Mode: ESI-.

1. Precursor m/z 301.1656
strong [over 33%] | 59.0137 [C2H3O2-] 87.0091 [C3H3O3-] 301.1660 [precursor]
medium [8 to 33%] | 99.0451 [C5H7O2-] 121.0276 125.8630 201.2568
ID: The ion is C15H25O6-. Eluted at 12.7 min. Energy setting: 30.

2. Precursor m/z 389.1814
strong [over 33%] | 59.0139 [C2H3O2-]
weak [up to 8%] | 57.0348 [C3H5O-] 87.0090 [C3H3O3-] 157.0744 189.0935
ID: The ion is C18H29O9-. Eluted at 12.7 min. Energy setting: 30.

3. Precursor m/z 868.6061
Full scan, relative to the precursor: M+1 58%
strong [over 33%] | 281.2488 [C18H33O2-] 283.2655 291.2325 [C19H31O2-] 305.2478 [C20H33O2-] 794.5704 [C45H81NO8P-]
medium [8 to 33%] | 163.2135 221.9885 265.0570 277.2176 [C18H29O2-] 295.2646 [C19H35O2-] 303.2328 [C20H31O2-] 795.5807
ID: Lipid: PC 38:4 (C46H84NO8P, [M+CH3COO]-). Only the total of carbons and double bonds is known. Eluted at 12.7 min. Energy setting: 30.

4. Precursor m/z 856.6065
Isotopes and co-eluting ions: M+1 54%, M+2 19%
strong [over 33%] | 269.2484 [C17H33O2-] 279.2328 [C18H31O2-] 293.2490 [C19H33O2-] 295.2643 [C19H35O2-] 305.2483 [C20H33O2-] 782.5712 [C44H81NO8P-]
medium [8 to 33%] | 168.0431 [C4H11NO4P-] 281.2481 [C18H33O2-] 303.2339 [C20H31O2-]
weak [up to 8%] | 182.8059 224.0706 267.2312 269.2858 280.2374 296.2701 305.2889 306.2541 307.2636 506.3307 520.3427 530.3264 [C27H49NO7P-] 769.1805 783.5692 806.5802
ID: phosphatidylcholine; PC 37:3; C45H84NO8P; [M+CH3COO]-. Eluted at 12.7 min. Energy setting: 30.

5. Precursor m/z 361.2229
strong [over 33%] | 59.0137 [C2H3O2-]
medium [8 to 33%] | 57.0347 [C3H5O-] 85.9087 95.0510 [C6H7O-] 113.0607 [C6H9O2-] 125.9783 269.0705 340.0818 346.3122
ID: The ion is C18H33O7-. Eluted at 12.7 min. Energy setting: 30.

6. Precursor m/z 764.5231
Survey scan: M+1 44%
strong [over 33%] | 281.2486 [C18H33O2-] 305.2486 [C20H33O2-]
weak [up to 8%] | 140.0116 [C2H7NO4P-] 196.0386 282.2524 283.2639 284.2673 285.2707 301.2162 302.2203 303.2253 306.2518 460.2851 478.2938 [C23H45NO7P-] 502.2918
ID: C43H75NO8P-; most likely C43H76NO8P as [M-H]-. No structure assigned. Likely class: Glycerophospholipids. Eluted at 12.7 min. Energy setting: 30.

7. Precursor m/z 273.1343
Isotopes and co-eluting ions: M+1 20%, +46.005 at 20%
strong [over 33%] | 59.0140 [C2H3O2-] 87.0089 [C3H3O3-] 213.0771 [C10H13O5-] 273.1357 [precursor]
medium [8 to 33%] | 54.9403 57.0347 [C3H5O-]
ID: The ion is C13H21O6-. Eluted at 12.7 min. Energy setting: 30.

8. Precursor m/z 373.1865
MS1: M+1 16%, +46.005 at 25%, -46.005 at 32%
strong [over 33%] | 59.0138 [C2H3O2-]
medium [8 to 33%] | 80.0699 87.0092 [C3H3O3-] 129.0188 [C5H5O4-]
ID: The ion is C18H29O8-. Eluted at 12.7 min. Energy setting: 30.

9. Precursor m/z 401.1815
strong [over 33%] | 59.0138 [C2H3O2-]
medium [8 to 33%] | 84.9354 87.0090 [C3H3O3-] 92.9336 97.0663 [C6H9O-]
ID: The ion is C19H29O9-. Eluted at 12.7 min. Energy setting: 30.

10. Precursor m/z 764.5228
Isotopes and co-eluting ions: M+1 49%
strong [over 33%] | 283.2643 [C18H35O2-] 301.2174 [C20H29O2-]
medium [8 to 33%] | 257.2275 [C19H29-] 480.3115 764.5238 [precursor]
weak [up to 8%] | 140.0117 [C2H7NO4P-] 196.0380 [C5H11NO5P-] 203.1805 [C15H23-] 223.1703 258.2308 284.2676 302.2209 462.2990
ID: Level 3: PE 18:0_20:5 | C43H76NO8P | [M-H]-. Eluted at 12.7 min. Energy setting: 30.

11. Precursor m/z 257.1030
strong [over 33%] | 57.0346 [C3H5O-] 59.0141 [C2H3O2-] 73.0294 [C3H5O2-] 87.0088 [C3H3O3-] 153.0925 [C9H13O2-] 155.0713 [C8H11O3-] 170.0626 213.1131 [C11H17O4-] 251.1451 257.1027 [precursor]
ID: The ion is C12H17O6-. Eluted at 12.7 min. Energy setting: 30.

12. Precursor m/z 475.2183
strong [over 33%] | 59.0139 [C2H3O2-] 87.0090 [C3H3O3-]
medium [8 to 33%] | 57.0345 [C3H5O-] 113.0620 231.1948
ID: The ion is C22H35O11-. Eluted at 12.7 min. Energy setting: 30.

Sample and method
Source: Caenorhabditis elegans
Instrument: Thermo Orbitrap ID-X Tribrid
Run details: time: day 1 adult; method: negative mode lipidomics, C18; material: whole worms (day 1 adults); medium: NGM plates with OP50, 51 mM NaCl; genotype: osm-8(dr170) ptr-23(dr180) double mutant; chromatography: Reversed phase; Thermo Accucore Vanquish C18+ UHPLC (100 x 2.1mm, 1.5um)
Data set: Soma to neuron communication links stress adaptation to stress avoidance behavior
